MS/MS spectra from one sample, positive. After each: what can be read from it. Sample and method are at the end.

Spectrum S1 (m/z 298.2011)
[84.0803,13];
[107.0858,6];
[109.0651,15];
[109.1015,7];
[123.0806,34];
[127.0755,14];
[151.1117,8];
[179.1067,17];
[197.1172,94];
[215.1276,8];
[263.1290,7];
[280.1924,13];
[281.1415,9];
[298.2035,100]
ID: Tentative composition C16H28NO4+. Eluted at 3.9 min.
Peak assignments: m/z 298.2035 C16H28NO4+ precursor; m/z 215.1276 C11H19O4+ loss of C5H9N; m/z 197.1172 C11H17O3+ loss of C5H11NO; m/z 179.1067 C11H15O2+ loss of C5H13NO2; m/z 151.1117 C10H15O+ loss of C6H13NO3; m/z 127.0755 C7H11O2+ loss of C9H17NO2; m/z 109.1015 C8H13+ loss of C8H15NO4; m/z 109.0651 C7H9O+ loss of C9H19NO3; m/z 107.0858 C8H11+ loss of C8H17NO4; m/z 84.0803 C5H10N+

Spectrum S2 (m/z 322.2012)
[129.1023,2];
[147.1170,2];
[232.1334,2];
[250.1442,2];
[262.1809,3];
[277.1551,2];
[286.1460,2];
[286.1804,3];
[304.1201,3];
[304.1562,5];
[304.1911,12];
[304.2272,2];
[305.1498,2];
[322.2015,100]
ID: The ion is C18H28NO4+. Eluted at 4.0 min.
Peak assignments: m/z 322.2015 C18H28NO4+ precursor; m/z 304.1911 C18H26NO3+ loss of H2O; m/z 286.1804 C18H24NO2+ loss of 2 H2O; m/z 262.1809 C16H24NO2+ loss of C2H4O2; m/z 250.1442 C14H20NO3+ loss of C4H8O; m/z 232.1334 C14H18NO2+ loss of C4H10O2; m/z 147.1170 C11H15+ loss of C7H13NO4

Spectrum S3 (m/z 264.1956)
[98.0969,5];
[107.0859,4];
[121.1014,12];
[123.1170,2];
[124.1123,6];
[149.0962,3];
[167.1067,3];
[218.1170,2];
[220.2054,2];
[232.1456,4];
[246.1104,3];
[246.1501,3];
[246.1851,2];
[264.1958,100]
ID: The ion is C16H26NO2+. Eluted at 4.0 min.
Peak assignments: m/z 264.1958 C16H26NO2+ precursor; m/z 246.1851 C16H24NO+ loss of H2O; m/z 232.1456 C15H20O2+•; m/z 220.2054 C15H26N+ loss of CO2; m/z 167.1067 C10H15O2+ loss of C6H11N; m/z 149.0962 C10H13O+ loss of C6H13NO; m/z 124.1123 C8H14N+ loss of C8H12O2; m/z 123.1170 C9H15+ loss of C7H11NO2; m/z 107.0859 C8H11+ loss of C8H15NO2; m/z 98.0969 C6H12N+ loss of C10H14O2

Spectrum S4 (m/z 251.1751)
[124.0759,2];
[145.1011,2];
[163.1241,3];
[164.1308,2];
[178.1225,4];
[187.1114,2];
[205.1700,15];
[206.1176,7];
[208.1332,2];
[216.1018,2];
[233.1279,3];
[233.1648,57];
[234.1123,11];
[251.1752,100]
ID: Likely formula C14H22N2O2 ([M+H]+, ion C14H23N2O2+). Eluted at 4.0 min.
Peak assignments: m/z 251.1752 C14H23N2O2+ precursor; m/z 233.1648 C14H21N2O+ loss of H2O; m/z 206.1176 C12H16NO2+ loss of C2H7N; m/z 205.1700 C13H21N2+ loss of CH2O2; m/z 178.1225 C11H16NO+ loss of C3H7NO; m/z 163.1241 C10H15N2+ loss of C4H8O2

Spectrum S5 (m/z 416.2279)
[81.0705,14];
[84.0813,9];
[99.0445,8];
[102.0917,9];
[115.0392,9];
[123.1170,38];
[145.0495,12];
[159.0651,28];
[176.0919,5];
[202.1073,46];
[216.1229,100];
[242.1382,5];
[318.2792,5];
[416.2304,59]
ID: Likely formula C20H33NO8 ([M+H]+, ion C20H34NO8+). Eluted at 4.1 min.
Peak assignments: m/z 416.2304 C20H34NO8+ precursor; m/z 242.1382 C12H20NO4+ loss of C8H14O4; m/z 216.1229 C10H18NO4+; m/z 202.1073 C9H16NO4+; m/z 176.0919 C7H14NO4+; m/z 159.0651 C7H11O4+; m/z 145.0495 C6H9O4+; m/z 123.1170 C9H15+; m/z 115.0392 C5H7O3+; m/z 102.0917 C5H12NO+; m/z 99.0445 C5H7O2+; m/z 84.0813 C5H10N+; m/z 81.0705 C6H9+

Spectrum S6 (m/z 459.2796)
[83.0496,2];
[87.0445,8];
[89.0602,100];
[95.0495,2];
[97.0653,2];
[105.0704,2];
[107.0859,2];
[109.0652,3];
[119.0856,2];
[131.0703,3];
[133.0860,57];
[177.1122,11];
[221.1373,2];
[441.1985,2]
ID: C20H42O11, seen as [M+H]+; assigned to decaethylene glycol, OCCOCCOCCOCCOCCOCCOCCOCCOCCOCCO. Likely class: Organooxygen compounds. Eluted at 4.1 min.
Possible structures for C20H42O11 [M+H]+ (probability): decaethylene glycol, OCCOCCOCCOCCOCCOCCOCCOCCOCCOCCO, p=0.90; not listed, p=0.10
Peak assignments: m/z 177.1122 C8H17O4+ from *CCOCCOCCOCCO; m/z 89.0602 C4H9O2+ from *CCOCCO; m/z 87.0445 C4H7O2+

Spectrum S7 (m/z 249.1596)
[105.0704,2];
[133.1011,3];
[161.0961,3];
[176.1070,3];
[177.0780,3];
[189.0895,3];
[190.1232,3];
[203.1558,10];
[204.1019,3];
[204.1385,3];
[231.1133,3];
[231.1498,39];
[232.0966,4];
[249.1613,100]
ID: The ion is C14H21N2O2+. Eluted at 4.1 min.
Peak assignments: m/z 249.1613 C14H21N2O2+ precursor; m/z 231.1498 C14H19N2O+ loss of H2O; m/z 204.1385 C13H18NO+ loss of CH3NO; m/z 204.1019 C12H14NO2+ loss of C2H7N; m/z 190.1232 C12H16NO+ loss of C2H5NO; m/z 176.1070 C11H14NO+ loss of C3H7NO; m/z 161.0961 C11H13O+ loss of C3H8N2O; m/z 105.0704 C8H9+ loss of C6H12N2O2

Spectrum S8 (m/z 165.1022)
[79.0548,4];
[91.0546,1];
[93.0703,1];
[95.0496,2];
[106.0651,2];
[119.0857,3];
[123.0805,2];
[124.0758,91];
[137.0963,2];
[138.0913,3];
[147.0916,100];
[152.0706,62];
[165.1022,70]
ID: The ion is C9H13N2O+. Likely class: Pyridines and derivatives. Eluted at 4.1 min.
Peak assignments: m/z 165.1022 C9H13N2O+ precursor; m/z 147.0916 C9H11N2+ loss of H2O; m/z 124.0758 C7H10NO+ loss of C2H3N

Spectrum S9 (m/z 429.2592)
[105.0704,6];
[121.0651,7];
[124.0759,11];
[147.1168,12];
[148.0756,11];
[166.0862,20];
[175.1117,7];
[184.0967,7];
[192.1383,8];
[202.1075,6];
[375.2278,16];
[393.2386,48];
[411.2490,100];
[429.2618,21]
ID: Likely formula C21H36N2O7 ([M+H]+, ion C21H37N2O7+). Eluted at 4.1 min.
Peak assignments: m/z 429.2618 C21H37N2O7+ precursor; m/z 411.2490 C21H35N2O6+ loss of H2O; m/z 393.2386 C21H33N2O5+ loss of 2 H2O; m/z 375.2278 C21H31N2O4+ loss of 3 H2O; m/z 202.1075 C9H16NO4+; m/z 192.1383 C12H18NO+; m/z 184.0967 C9H14NO3+; m/z 175.1117 C12H15O+; m/z 166.0862 C9H12NO2+; m/z 148.0756 C9H10NO+; m/z 147.1168 C11H15+; m/z 124.0759 C7H10NO+; m/z 121.0651 C8H9O+; m/z 105.0704 C8H9+

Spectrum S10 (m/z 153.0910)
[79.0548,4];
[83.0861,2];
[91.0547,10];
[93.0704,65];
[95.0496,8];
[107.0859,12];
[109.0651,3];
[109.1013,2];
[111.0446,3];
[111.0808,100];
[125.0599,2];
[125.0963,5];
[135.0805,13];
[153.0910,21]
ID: The ion is C9H13O2+. Eluted at 4.2 min.
Peak assignments: m/z 153.0910 C9H13O2+ precursor; m/z 135.0805 C9H11O+ loss of H2O; m/z 125.0963 C8H13O+ loss of CO; m/z 111.0808 C7H11O+ loss of C2H2O; m/z 107.0859 C8H11+ loss of CH2O2; m/z 95.0496 C6H7O+ loss of C3H6O; m/z 93.0704 C7H9+ loss of C2H4O2; m/z 91.0547 C7H7+ loss of C2H6O2

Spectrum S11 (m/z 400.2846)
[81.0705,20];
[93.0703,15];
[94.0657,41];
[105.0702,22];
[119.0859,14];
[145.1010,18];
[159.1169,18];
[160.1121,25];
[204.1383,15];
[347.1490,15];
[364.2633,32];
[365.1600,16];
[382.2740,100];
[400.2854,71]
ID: Likely formula C25H37NO3 ([M+H]+, ion C25H38NO3+). Eluted at 4.2 min.
Peak assignments: m/z 400.2854 C25H38NO3+ precursor; m/z 382.2740 C25H36NO2+ loss of H2O; m/z 364.2633 C25H34NO+ loss of 2 H2O; m/z 204.1383 C13H18NO+ loss of C12H20O2; m/z 160.1121 C11H14N+; m/z 159.1169 C12H15+; m/z 119.0859 C9H11+; m/z 105.0702 C8H9+; m/z 94.0657 C6H8N+; m/z 93.0703 C7H9+; m/z 81.0705 C6H9+

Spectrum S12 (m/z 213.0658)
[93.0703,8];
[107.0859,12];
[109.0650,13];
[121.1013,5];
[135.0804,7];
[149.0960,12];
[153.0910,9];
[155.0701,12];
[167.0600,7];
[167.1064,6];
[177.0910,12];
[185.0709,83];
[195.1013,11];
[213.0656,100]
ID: Likely formula C12H8N2O2 ([M+H]+, ion C12H9N2O2+). Eluted at 4.2 min.
Possible structures for C12H8N2O2 [M+H]+ (probability): 9H-pyrido[3,4-b]indole-3-carboxylic acid, O=C(O)c1cc2c(cn1)[nH]c1ccccc12, p=0.22; not listed, p=0.78
Peak assignments: m/z 213.0656 C12H9N2O2+ precursor; m/z 185.0709 C11H9N2O+ loss of CO; m/z 167.0600 C11H7N2+ loss of CH2O2

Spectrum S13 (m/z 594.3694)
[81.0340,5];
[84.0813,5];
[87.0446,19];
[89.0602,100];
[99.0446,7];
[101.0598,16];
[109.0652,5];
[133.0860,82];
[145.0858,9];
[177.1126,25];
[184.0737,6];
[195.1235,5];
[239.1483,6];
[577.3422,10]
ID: Likely formula C25H52O14 ([M+NH4]+, ion C25H56NO14+). Likely class: Glycerolipids. Eluted at 4.2 min.
Possible structures for C25H52O14 [M+NH4]+ (probability): OCCOCCOCCOCCOCCOCCOCC(O)COCCOCCOCCOCCOCCO (in silico), p=0.07; OCCOCCOCCOCCOCCOCCOCCOCCOCCOCCOCCOCC(O)CO (in silico), p=0.05; COC(O)COCCOCCOCCOCCOCCOCCOCCOCCOCCOCCOCCO, p=0.04; OCCOCCOCCOCCOCCOCCOCCOCC(O)COCCOCCOCCOCCO (in silico), p=0.03; not listed, p=0.81
Peak assignments: m/z 239.1483 C10H23O6+; m/z 195.1235 C8H19O5+; m/z 177.1126 C8H17O4+; m/z 109.0652 C7H9O+; m/z 101.0598 C5H9O2+; m/z 99.0446 C5H7O2+; m/z 89.0602 C4H9O2+; m/z 87.0446 C4H7O2+; m/z 81.0340 C5H5O+

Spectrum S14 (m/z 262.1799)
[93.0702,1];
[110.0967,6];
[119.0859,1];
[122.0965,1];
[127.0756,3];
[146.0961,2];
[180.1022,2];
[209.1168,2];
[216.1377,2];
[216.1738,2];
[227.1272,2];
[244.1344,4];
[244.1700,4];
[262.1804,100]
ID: The ion is C16H24NO2+. Eluted at 4.2 min.
Peak assignments: m/z 262.1804 C16H24NO2+ precursor; m/z 244.1700 C16H22NO+ loss of H2O; m/z 216.1377 C14H18NO+ loss of C2H6O; m/z 180.1022 C10H14NO2+ loss of C6H10; m/z 146.0961 C10H12N+ loss of C6H12O2; m/z 127.0756 C7H11O2+ loss of C9H13N; m/z 122.0965 C8H12N+ loss of C8H12O2; m/z 119.0859 C9H11+ loss of C7H13NO2; m/z 110.0967 C7H12N+ loss of C9H12O2; m/z 93.0702 C7H9+ loss of C9H15NO2

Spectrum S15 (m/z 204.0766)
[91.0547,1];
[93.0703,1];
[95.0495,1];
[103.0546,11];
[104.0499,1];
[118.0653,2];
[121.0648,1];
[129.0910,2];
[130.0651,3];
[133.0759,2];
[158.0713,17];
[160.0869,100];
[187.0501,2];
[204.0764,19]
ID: Likely formula C10H9N3O2 ([M+H]+, ion C10H10N3O2+). Eluted at 4.2 min.
Peak assignments: m/z 204.0764 C10H10N3O2+ precursor; m/z 160.0869 C9H10N3+ loss of CO2; m/z 158.0713 C9H8N3+ loss of CH2O2; m/z 103.0546 C8H7+ loss of C2H3N3O2

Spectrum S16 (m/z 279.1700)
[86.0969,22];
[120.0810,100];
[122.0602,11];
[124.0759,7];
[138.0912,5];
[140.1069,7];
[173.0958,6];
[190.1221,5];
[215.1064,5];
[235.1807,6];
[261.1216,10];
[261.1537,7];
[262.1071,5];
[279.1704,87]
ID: Likely formula C15H22N2O3 ([M+H]+, ion C15H23N2O3+). Likely class: Carboxylic acids and derivatives. Eluted at 4.2 min.
Peak assignments: m/z 279.1704 C15H23N2O3+ precursor; m/z 235.1807 C14H23N2O+ loss of CO2; m/z 215.1064 C14H15O2+ loss of CH8N2O; m/z 190.1221 C12H16NO+ loss of C3H7NO2; m/z 173.0958 C12H13O+ loss of C3H10N2O2; m/z 140.1069 C8H14NO+ loss of C7H9NO2; m/z 138.0912 C8H12NO+ loss of C7H11NO2; m/z 124.0759 C7H10NO+ loss of C8H13NO2; m/z 122.0602 C7H8NO+ loss of C8H15NO2; m/z 120.0810 C8H10N+ loss of C7H13NO3; m/z 86.0969 C5H12N+ loss of C10H11NO3

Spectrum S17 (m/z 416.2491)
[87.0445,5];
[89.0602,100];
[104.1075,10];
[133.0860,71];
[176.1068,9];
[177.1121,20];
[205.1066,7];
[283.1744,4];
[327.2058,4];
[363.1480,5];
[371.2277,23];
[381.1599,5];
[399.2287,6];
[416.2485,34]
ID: Likely formula C17H34O10 ([M+NH4]+, ion C17H38NO10+). Eluted at 4.3 min.
Possible structures for C17H34O10 [M+NH4]+ (probability): O=COCCOCCOCCOCCOCCOCCOCCOCCO (in silico), p=0.20; not listed, p=0.80
Peak assignments: m/z 416.2485 C17H38NO10+ precursor; m/z 371.2277 C16H35O9+ loss of CH3NO; m/z 205.1066 C9H17O5+; m/z 177.1121 C8H17O4+; m/z 176.1068 C11H14NO+; m/z 89.0602 C4H9O2+; m/z 87.0445 C4H7O2+

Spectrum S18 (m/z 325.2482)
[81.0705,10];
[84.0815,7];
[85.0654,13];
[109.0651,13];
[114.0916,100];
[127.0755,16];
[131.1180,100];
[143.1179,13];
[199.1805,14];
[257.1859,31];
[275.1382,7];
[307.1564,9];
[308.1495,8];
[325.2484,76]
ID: The ion is C18H33N2O3+. Eluted at 4.3 min.
Peak assignments: m/z 325.2484 C18H33N2O3+ precursor; m/z 257.1859 C13H25N2O3+ loss of C5H8; m/z 199.1805 C11H23N2O+ loss of C7H10O2; m/z 143.1179 C7H15N2O+ loss of C11H18O2; m/z 131.1180 C6H15N2O+ loss of C12H18O2; m/z 127.0755 C7H11O2+ loss of C11H22N2O; m/z 114.0916 C6H12NO+; m/z 109.0651 C7H9O+; m/z 85.0654 C5H9O+; m/z 84.0815 C5H10N+; m/z 81.0705 C6H9+

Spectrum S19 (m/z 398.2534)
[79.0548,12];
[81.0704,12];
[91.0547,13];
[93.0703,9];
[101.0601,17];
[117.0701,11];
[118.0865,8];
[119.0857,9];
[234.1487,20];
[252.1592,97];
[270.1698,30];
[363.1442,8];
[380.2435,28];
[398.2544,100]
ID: Tentative composition C21H36NO6+. Eluted at 4.3 min.
Peak assignments: m/z 398.2544 C21H36NO6+ precursor; m/z 380.2435 C21H34NO5+ loss of H2O; m/z 270.1698 C14H24NO4+ loss of C7H12O2; m/z 252.1592 C14H22NO3+ loss of C7H14O3; m/z 234.1487 C14H20NO2+ loss of C7H16O4; m/z 119.0857 C9H11+; m/z 118.0865 C5H12NO2+; m/z 117.0701 C9H9+; m/z 101.0601 C5H9O2+; m/z 93.0703 C7H9+; m/z 91.0547 C7H7+; m/z 81.0704 C6H9+; m/z 79.0548 C6H7+

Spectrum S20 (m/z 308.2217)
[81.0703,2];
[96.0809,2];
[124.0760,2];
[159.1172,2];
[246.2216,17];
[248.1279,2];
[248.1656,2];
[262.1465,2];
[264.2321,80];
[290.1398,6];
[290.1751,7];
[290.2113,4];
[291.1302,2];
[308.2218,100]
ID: Tentative composition C18H30NO3+. Eluted at 4.3 min.
Peak assignments: m/z 308.2218 C18H30NO3+ precursor; m/z 290.2113 C18H28NO2+ loss of H2O; m/z 264.2321 C17H30NO+ loss of CO2; m/z 246.2216 C17H28N+ loss of CH2O3

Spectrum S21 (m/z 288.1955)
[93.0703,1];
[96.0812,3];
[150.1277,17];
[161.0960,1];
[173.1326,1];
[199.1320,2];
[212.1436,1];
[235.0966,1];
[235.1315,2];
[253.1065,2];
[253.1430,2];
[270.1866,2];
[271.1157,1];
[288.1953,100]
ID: The ion is C18H26NO2+. Eluted at 4.4 min.
Peak assignments: m/z 288.1953 C18H26NO2+ precursor; m/z 270.1866 C18H24NO+ loss of H2O; m/z 212.1436 C15H18N+ loss of C3H8O2; m/z 173.1326 C13H17+ loss of C5H9NO2; m/z 161.0960 C11H13O+ loss of C7H13NO; m/z 150.1277 C10H16N+ loss of C8H10O2; m/z 96.0812 C6H10N+ loss of C12H16O2; m/z 93.0703 C7H9+ loss of C11H17NO2

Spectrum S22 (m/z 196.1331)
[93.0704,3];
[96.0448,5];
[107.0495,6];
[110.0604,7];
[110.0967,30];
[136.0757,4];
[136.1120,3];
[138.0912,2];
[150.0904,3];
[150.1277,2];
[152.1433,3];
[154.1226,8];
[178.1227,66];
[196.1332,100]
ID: The ion is C11H18NO2+. Eluted at 4.4 min.
Peak assignments: m/z 196.1332 C11H18NO2+ precursor; m/z 178.1227 C11H16NO+ loss of H2O; m/z 154.1226 C9H16NO+ loss of C2H2O; m/z 152.1433 C10H18N+ loss of CO2; m/z 136.1120 C9H14N+ loss of C2H4O2; m/z 136.0757 C8H10NO+ loss of C3H8O; m/z 110.0967 C7H12N+ loss of C4H6O2; m/z 110.0604 C6H8NO+ loss of C5H10O; m/z 107.0495 C7H7O+ loss of C4H11NO; m/z 96.0448 C5H6NO+ loss of C6H12O; m/z 93.0704 C7H9+ loss of C4H9NO2

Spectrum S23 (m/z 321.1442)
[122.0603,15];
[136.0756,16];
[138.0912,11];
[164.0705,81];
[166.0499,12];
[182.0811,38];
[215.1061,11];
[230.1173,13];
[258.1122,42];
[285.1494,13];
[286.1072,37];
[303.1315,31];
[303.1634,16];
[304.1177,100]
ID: The ion is C16H21N2O5+. Eluted at 4.4 min.
Peak assignments: m/z 304.1177 C16H18NO5+ loss of NH3; m/z 286.1072 C16H16NO4+ loss of H2O + NH3; m/z 258.1122 C15H16NO3+ loss of CH5NO2; m/z 230.1173 C14H16NO2+ loss of C2H5NO3; m/z 215.1061 C14H15O2+ loss of C2H6N2O3; m/z 182.0811 C9H12NO3+ loss of C7H9NO2; m/z 166.0499 C8H8NO3+ loss of C8H13NO2; m/z 164.0705 C9H10NO2+ loss of C7H11NO3; m/z 138.0912 C8H12NO+ loss of C8H9NO4; m/z 136.0756 C8H10NO+ loss of C8H11NO4; m/z 122.0603 C7H8NO+ loss of C9H13NO4

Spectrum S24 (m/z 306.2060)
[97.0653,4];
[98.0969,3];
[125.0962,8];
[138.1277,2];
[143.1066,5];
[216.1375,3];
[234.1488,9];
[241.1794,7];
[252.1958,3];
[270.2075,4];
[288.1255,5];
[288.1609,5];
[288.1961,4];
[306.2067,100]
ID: The ion is C18H28NO3+. Eluted at 4.4 min.
Peak assignments: m/z 306.2067 C18H28NO3+ precursor; m/z 288.1961 C18H26NO2+ loss of H2O; m/z 252.1958 C15H26NO2+ loss of C3H2O; m/z 241.1794 C14H25O3+ loss of C4H3N; m/z 234.1488 C14H20NO2+ loss of C4H8O; m/z 143.1066 C8H15O2+ loss of C10H13NO; m/z 138.1277 C9H16N+ loss of C9H12O3; m/z 125.0962 C8H13O+ loss of C10H15NO2; m/z 98.0969 C6H12N+; m/z 97.0653 C6H9O+

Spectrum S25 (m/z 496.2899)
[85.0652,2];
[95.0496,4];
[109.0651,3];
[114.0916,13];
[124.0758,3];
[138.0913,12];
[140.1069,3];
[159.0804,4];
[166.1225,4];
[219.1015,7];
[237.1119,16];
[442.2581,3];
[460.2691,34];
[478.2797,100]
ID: The ion is C26H42NO8+. Eluted at 4.4 min.
Peak assignments: m/z 478.2797 C26H40NO7+ loss of H2O; m/z 460.2691 C26H38NO6+ loss of 2 H2O; m/z 237.1119 C13H17O4+; m/z 219.1015 C13H15O3+; m/z 159.0804 C11H11O+; m/z 138.0913 C8H12NO+; m/z 114.0916 C6H12NO+

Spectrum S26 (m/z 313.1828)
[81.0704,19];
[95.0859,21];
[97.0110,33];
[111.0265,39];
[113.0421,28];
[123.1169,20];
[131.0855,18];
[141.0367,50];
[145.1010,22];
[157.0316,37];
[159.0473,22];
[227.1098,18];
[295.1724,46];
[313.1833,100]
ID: Tentative composition C17H29O3S+. Eluted at 4.5 min.
Peak assignments: m/z 313.1833 C17H29O3S+ precursor; m/z 295.1724 C17H27O2S+ loss of H2O; m/z 227.1098 C12H19O2S+ loss of C5H10O; m/z 159.0473 C7H11O2S+ loss of C10H18O; m/z 157.0316 C7H9O2S+ loss of C10H20O; m/z 141.0367 C7H9OS+ loss of C10H20O2; m/z 131.0855 C10H11+ loss of C7H18O3S; m/z 123.1169 C9H15+ loss of C8H14O3S; m/z 113.0421 C6H9S+; m/z 111.0265 C6H7S+; m/z 97.0110 C5H5S+; m/z 95.0859 C7H11+; m/z 81.0704 C6H9+

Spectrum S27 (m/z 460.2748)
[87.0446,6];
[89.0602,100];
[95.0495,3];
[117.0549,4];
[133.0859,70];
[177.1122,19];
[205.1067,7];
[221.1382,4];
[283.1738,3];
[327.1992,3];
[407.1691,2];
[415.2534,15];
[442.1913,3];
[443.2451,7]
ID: Likely formula C19H38O11 ([M+NH4]+, ion C19H42NO11+). Likely class: Carboxylic acids and derivatives. Eluted at 4.5 min.
Possible structures for C19H38O11 [M+NH4]+ (probability): O=COCCOCCOCCOCCOCCOCCOCCOCCOCCO (in silico), p=0.18; O=C(O)CCOCCOCCOCCOCCOCCOCCOCCOCCO, p=0.12; not listed, p=0.70
Peak assignments: m/z 415.2534 C18H39O10+ loss of CH3NO; m/z 205.1067 C9H17O5+; m/z 177.1122 C8H17O4+; m/z 117.0549 C5H9O3+; m/z 89.0602 C4H9O2+; m/z 87.0446 C4H7O2+

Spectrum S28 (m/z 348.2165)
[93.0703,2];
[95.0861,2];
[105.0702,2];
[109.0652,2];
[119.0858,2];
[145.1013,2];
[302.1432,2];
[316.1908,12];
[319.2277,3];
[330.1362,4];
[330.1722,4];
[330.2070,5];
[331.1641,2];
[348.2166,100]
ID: The ion is C20H30NO4+. Eluted at 4.5 min.
Peak assignments: m/z 348.2166 C20H30NO4+ precursor; m/z 330.2070 C20H28NO3+ loss of H2O; m/z 316.1908 C19H26NO3+ loss of CH4O; m/z 119.0858 C9H11+; m/z 109.0652 C7H9O+; m/z 105.0702 C8H9+; m/z 95.0861 C7H11+; m/z 93.0703 C7H9+

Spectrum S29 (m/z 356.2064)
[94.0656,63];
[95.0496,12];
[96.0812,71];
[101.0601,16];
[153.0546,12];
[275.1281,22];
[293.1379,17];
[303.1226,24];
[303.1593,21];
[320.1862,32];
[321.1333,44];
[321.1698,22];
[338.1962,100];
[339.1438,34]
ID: The ion is C18H30NO6+. Eluted at 4.6 min.
Peak assignments: m/z 338.1962 C18H28NO5+ loss of H2O; m/z 321.1698 C18H25O5+ loss of H2O + NH3; m/z 320.1862 C18H26NO4+ loss of 2 H2O; m/z 303.1593 C18H23O4+ loss of 2 H2O + NH3; m/z 293.1379 C16H21O5+ loss of C2H9NO; m/z 275.1281 C16H19O4+ loss of C2H11NO2; m/z 153.0546 C8H9O3+; m/z 101.0601 C5H9O2+; m/z 96.0812 C6H10N+; m/z 95.0496 C6H7O+; m/z 94.0656 C6H8N+

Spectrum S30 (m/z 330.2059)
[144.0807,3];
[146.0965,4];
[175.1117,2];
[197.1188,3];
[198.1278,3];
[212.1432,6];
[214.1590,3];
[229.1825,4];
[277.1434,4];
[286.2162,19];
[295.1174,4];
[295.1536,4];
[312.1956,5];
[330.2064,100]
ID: Likely formula C20H27NO3 ([M+H]+, ion C20H28NO3+). Eluted at 4.6 min.
Peak assignments: m/z 330.2064 C20H28NO3+ precursor; m/z 312.1956 C20H26NO2+ loss of H2O; m/z 286.2162 C19H28NO+ loss of CO2; m/z 229.1825 C16H23N+•; m/z 214.1590 C15H20N+ loss of C5H8O3; m/z 212.1432 C15H18N+ loss of C5H10O3; m/z 198.1278 C14H16N+ loss of C6H12O3; m/z 175.1117 C12H15O+ loss of C8H13NO2; m/z 146.0965 C10H12N+ loss of C10H16O3; m/z 144.0807 C10H10N+ loss of C10H18O3

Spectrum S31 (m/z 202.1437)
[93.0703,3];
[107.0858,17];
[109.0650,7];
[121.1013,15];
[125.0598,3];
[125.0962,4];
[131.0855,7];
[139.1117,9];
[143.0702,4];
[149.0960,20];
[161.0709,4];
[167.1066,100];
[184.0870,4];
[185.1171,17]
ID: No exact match. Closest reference: gamma-Octanolactone, CCCCC1CCC(=O)O1 ([M+NH4]+ 160.1332), shifted by +42.0106 (+C2H2O). So [M+NH4]+ of C10H16O3. The formula is firmer than the structure. Eluted at 4.7 min.
Peak assignments: m/z 185.1171 C10H17O3+ loss of NH3; m/z 167.1066 C10H15O2+ loss of H2O + NH3; m/z 149.0960 C10H13O+ loss of 2 H2O + NH3; m/z 139.1117 C9H15O+ loss of CH5NO2; m/z 125.0962 C8H13O+ loss of C2H7NO2; m/z 125.0598 C7H9O2+ loss of C3H11NO; m/z 109.0650 C7H9O+ loss of C3H11NO2; m/z 107.0858 C8H11+ loss of C2H9NO3

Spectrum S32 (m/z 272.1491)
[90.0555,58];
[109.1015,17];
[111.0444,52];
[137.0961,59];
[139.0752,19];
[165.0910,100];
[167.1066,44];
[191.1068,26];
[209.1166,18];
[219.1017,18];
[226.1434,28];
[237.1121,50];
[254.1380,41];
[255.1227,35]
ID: The ion is C13H22NO5+. Likely class: Carboxylic acids and derivatives. Eluted at 4.7 min.
Peak assignments: m/z 255.1227 C13H19O5+ loss of NH3; m/z 237.1121 C13H17O4+ loss of H2O + NH3; m/z 226.1434 C12H20NO3+ loss of CH2O2; m/z 219.1017 C13H15O3+ loss of 2 H2O + NH3; m/z 191.1068 C12H15O2+ loss of CH7NO3; m/z 167.1066 C10H15O2+ loss of C3H7NO3; m/z 165.0910 C10H13O2+ loss of C3H9NO3; m/z 139.0752 C8H11O2+ loss of C5H11NO3; m/z 137.0961 C9H13O+ loss of C4H9NO4; m/z 111.0444 C6H7O2+ loss of C7H15NO3; m/z 109.1015 C8H13+ loss of C5H9NO5; m/z 90.0555 C3H8NO2+ loss of C10H14O3

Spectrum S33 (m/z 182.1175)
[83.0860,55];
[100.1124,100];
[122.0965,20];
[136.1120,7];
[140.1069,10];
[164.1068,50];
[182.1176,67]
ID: Likely formula C10H15NO2 ([M+H]+, ion C10H16NO2+). Eluted at 4.7 min.
Peak assignments: m/z 182.1176 C10H16NO2+ precursor; m/z 164.1068 C10H14NO+ loss of H2O; m/z 140.1069 C8H14NO+ loss of C2H2O; m/z 136.1120 C9H14N+ loss of CH2O2; m/z 122.0965 C8H12N+ loss of C2H4O2; m/z 100.1124 C6H14N+ loss of C4H2O2; m/z 83.0860 C6H11+ loss of C4H5NO2

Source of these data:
Source given for the study: environmental samples
Instrument: Q Exactive
Preparation in this study: Seawater spiked with xenobiotics, stored at pH 2 or pH 7 for 20 h, solid phase extraction on PPL resin, LC-MS on Q Exactive.
Study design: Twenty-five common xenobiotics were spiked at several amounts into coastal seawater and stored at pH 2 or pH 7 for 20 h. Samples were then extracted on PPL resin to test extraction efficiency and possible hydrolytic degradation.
Setting: coastal seawater pier
Storage ph: 7
Dose: 1 ng
Time: 20 h
Treatment: xenobiotic mix spike
Material: seawater extracted on PPL resin
Study: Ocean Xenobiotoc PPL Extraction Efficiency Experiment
